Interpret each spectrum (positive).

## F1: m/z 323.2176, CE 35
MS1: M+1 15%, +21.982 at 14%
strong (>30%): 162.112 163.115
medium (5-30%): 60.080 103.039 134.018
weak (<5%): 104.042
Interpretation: Composition C14H31N2O6+; not identified further. (p = 1.00). Eluted at 478 s.
Peak assignments: 162.112 C7H16NO3+; 103.039 C4H7O3+; 60.080 C3H10N+

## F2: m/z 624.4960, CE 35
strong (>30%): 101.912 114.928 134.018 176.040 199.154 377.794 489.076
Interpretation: Unknown. Eluted at 478 s.

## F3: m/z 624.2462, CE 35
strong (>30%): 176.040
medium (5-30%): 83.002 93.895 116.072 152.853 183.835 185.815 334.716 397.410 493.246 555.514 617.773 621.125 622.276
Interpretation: No confident match or formula. Eluted at 479 s.

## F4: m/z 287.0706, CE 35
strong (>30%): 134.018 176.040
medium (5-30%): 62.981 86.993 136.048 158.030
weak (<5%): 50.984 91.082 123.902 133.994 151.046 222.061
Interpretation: No confident match or formula. Eluted at 480 s.

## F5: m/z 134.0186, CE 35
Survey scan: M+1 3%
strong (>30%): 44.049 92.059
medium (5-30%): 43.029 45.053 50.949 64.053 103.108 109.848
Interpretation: No confident match or formula. Eluted at 481 s.

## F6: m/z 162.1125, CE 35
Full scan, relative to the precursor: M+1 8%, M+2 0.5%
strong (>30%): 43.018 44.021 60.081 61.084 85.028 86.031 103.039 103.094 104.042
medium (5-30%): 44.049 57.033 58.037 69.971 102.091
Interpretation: Composition C7H16NO3+; not identified further. (p = 1.00). Eluted at 481 s.
Peak assignments: 103.039 C4H7O3+ (C3H9N lost); 102.091 C5H12NO+ (C2H4O2 lost); 85.028 C4H5O2+ (C3H11NO lost); 60.081 C3H10N+; 57.033 C3H5O+; 44.049 C2H6N+; 43.018 C2H3O+

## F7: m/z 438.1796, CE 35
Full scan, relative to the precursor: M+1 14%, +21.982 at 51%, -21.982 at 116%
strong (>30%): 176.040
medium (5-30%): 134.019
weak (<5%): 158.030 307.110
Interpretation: Unassigned. Eluted at 482 s.

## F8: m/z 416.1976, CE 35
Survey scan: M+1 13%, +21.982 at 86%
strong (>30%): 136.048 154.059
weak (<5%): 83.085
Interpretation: Not annotated. Eluted at 482 s.

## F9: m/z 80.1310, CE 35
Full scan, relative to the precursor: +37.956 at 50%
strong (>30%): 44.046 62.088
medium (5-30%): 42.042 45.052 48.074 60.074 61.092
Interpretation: Unassigned. Eluted at 482 s.

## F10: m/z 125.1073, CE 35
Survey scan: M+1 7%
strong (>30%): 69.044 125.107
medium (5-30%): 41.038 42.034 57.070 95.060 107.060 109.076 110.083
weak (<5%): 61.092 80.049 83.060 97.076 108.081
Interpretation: Composition C7H13N2+; not identified further. (p = 1.00). Eluted at 483 s.
Peak assignments: 125.107 C7H13N2+ precursor; 109.076 C6H9N2+ (CH4 lost); 108.081 C7H10N+ (NH3 lost); 97.076 C5H9N2+ (C2H4 lost); 95.060 C5H7N2+ (C2H6 lost); 83.060 C4H7N2+ (C3H6 lost); 80.049 C5H6N+ (C2H7N lost); 69.044 C3H5N2+ (C4H8 lost); 57.070 C4H9+ (C3H4N2 lost); 42.034 C2H4N+ (C5H9N lost); 41.038 C3H5+ (C4H8N2 lost)

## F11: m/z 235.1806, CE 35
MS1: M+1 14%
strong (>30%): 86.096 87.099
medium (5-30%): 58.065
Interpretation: C14H23N2O+; most likely C14H22N2O as [M+H]+. No structure assigned. Class: Benzene and substituted derivatives. (p = 0.99). Eluted at 483 s.
Peak assignments: 86.096 C5H12N+; 58.065 C3H8N+

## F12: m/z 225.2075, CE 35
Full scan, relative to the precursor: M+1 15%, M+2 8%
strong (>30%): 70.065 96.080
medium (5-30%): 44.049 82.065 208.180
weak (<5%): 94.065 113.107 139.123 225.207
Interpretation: C12H25N4+; most likely C12H24N4 as [M+H]+. No structure assigned. (p = 0.91). Eluted at 484 s.
Peak assignments: 225.207 C12H25N4+ precursor; 208.180 C12H22N3+ (NH3 lost); 113.107 C6H13N2+; 96.080 C6H10N+; 82.065 C5H8N+; 70.065 C4H8N+; 44.049 C2H6N+
Ranked candidates for C12H24N4 [M+H]+: CC1CC2NC(C)NC3NC(C)CC(N1)C23, p=16%; 5,12-dimethyl-1,4,8,11-tetrazacyclotetradeca-4,11-diene, CC1=NCCNCCC(C)=NCCNCC1, p=8%; CC1CC2NC(C)CC3NC(C)CC(N1)N32, p=7%; something else, p=69%

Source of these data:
Organism or sample type: Homo sapiens
Mass spectrometer: Thermo Orbitrap Fusion Lumos Tribrid
Study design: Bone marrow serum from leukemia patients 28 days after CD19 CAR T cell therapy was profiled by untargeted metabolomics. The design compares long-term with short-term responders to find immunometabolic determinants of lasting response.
Material: bone marrow serum
Clinical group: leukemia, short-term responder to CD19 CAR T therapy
Method: HILIC positive
Treatment: CD19 CAR T cell therapy
Time: day 28 after CAR T infusion
Dataset: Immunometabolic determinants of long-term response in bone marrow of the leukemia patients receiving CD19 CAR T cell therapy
